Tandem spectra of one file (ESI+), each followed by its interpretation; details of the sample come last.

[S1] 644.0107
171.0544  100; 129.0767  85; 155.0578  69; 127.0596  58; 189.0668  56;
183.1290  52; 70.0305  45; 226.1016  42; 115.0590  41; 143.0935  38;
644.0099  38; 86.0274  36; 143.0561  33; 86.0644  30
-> Formula only (level 4): C23H18BrF2N7O6, [M+K]+. Elutes at 2.8 min.
Fragment ions: 644.0099 = precursor; 171.0544 = C10H7N2O+; 143.0935 = C5H11N4O+; 143.0561 = C4H7N4O2+; 129.0767 = C4H9N4O+

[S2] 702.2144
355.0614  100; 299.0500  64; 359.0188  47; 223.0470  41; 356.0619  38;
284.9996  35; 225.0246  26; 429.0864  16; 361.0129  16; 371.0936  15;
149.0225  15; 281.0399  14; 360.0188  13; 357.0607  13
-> Formula only (level 4): C30H34F3N3O13, [M+H]+. Elutes at 6.9 min.
Fragment ions: 225.0246 = C6H9O9+; 223.0470 = C11H6F3N2+; 149.0225 = C8H5O3+

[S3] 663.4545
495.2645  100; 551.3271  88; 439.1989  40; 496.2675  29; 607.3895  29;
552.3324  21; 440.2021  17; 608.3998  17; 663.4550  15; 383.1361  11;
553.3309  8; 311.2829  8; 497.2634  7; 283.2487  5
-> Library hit: Tris(2,4-di-tert-butylphenyl)phosphate; C42H63O4P; [M+H]+; CC(C)(C)c1ccc(OP(=O)(Oc2ccc(C(C)(C)C)cc2C(C)(C)C)Oc2ccc(C(C)(C)C)cc2C(C)(C)C)c(C(C)(C)C)c1. Class: Organic acids and derivatives / Organic phosphoric acids and derivatives. Elutes at 7.3 min.
Fragment ions: 663.4550 = precursor; 608.3998 = C38H57O4P+•; 607.3895 = C38H56O4P+ (C4H8 lost); 551.3271 = C34H48O4P+; 495.2645 = C30H40O4P+

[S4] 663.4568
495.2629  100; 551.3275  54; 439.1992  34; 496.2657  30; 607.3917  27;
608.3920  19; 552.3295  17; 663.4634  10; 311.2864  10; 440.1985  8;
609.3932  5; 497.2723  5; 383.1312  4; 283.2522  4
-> C42H63O4P, seen as [M+H]+. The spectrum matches Tris(2,4-di-tert-butylphenyl)phosphate, CC(C)(C)c1ccc(OP(=O)(Oc2ccc(C(C)(C)C)cc2C(C)(C)C)Oc2ccc(C(C)(C)C)cc2C(C)(C)C)c(C(C)(C)C)c1 (MSI level 2). Compound class: Organic acids and derivatives > Organic phosphoric acids and derivatives. Elutes at 7.3 min.
Fragment ions: 607.3917 = C38H56O4P+ (C4H8 lost); 551.3275 = C34H48O4P+

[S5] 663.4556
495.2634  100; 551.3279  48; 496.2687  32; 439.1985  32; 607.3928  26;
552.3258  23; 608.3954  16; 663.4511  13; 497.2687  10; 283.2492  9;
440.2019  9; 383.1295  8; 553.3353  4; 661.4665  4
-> [M+H]+ of Tris(2,4-di-tert-butylphenyl)phosphate (C42H63O4P); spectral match. CC(C)(C)c1ccc(OP(=O)(Oc2ccc(C(C)(C)C)cc2C(C)(C)C)Oc2ccc(C(C)(C)C)cc2C(C)(C)C)c(C(C)(C)C)c1. Class: Organic acids and derivatives > Organic phosphoric acids and derivatives. Elutes at 7.4 min.
Fragment ions: 663.4511 = precursor; 607.3928 = C38H56O4P+ (C4H8 lost); 551.3279 = C34H48O4P+

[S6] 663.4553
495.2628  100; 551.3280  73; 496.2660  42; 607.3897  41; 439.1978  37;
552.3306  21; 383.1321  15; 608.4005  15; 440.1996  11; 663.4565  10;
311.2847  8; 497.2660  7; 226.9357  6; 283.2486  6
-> C42H63O4P, seen as [M+H]+. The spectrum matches Tris(2,4-di-tert-butylphenyl)phosphate, CC(C)(C)c1ccc(OP(=O)(Oc2ccc(C(C)(C)C)cc2C(C)(C)C)Oc2ccc(C(C)(C)C)cc2C(C)(C)C)c(C(C)(C)C)c1 (MSI level 2). Class: Organic phosphoric acids and derivatives. Elutes at 8.3 min.
Fragment ions: 663.4565 = precursor; 608.4005 = C38H57O4P+•; 607.3897 = C38H56O4P+ (C4H8 lost); 551.3280 = C34H48O4P+

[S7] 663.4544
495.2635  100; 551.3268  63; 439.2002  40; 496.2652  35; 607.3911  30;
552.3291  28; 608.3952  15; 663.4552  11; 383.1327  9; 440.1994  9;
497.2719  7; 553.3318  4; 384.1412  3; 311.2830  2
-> C42H63O4P, seen as [M+H]+. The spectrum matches Tris(2,4-di-tert-butylphenyl)phosphate, CC(C)(C)c1ccc(OP(=O)(Oc2ccc(C(C)(C)C)cc2C(C)(C)C)Oc2ccc(C(C)(C)C)cc2C(C)(C)C)c(C(C)(C)C)c1 (MSI level 2). (Organic phosphoric acids and derivatives). Elutes at 8.4 min.
Fragment ions: 663.4552 = precursor; 607.3911 = C38H56O4P+ (C4H8 lost); 551.3268 = C34H48O4P+

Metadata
Organism or sample type: Staphylococcus sp.
Acquired on: impact HD
Preparation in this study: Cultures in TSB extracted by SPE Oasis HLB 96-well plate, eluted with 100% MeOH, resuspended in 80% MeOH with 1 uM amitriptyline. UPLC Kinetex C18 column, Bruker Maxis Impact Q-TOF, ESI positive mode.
Extract: SPE HLB, 100% MeOH elution
Material: culture extract of skin isolate
Medium: TSB
Setting: human skin isolate
Dataset: Human Skin Microbiome Isolates
Accession: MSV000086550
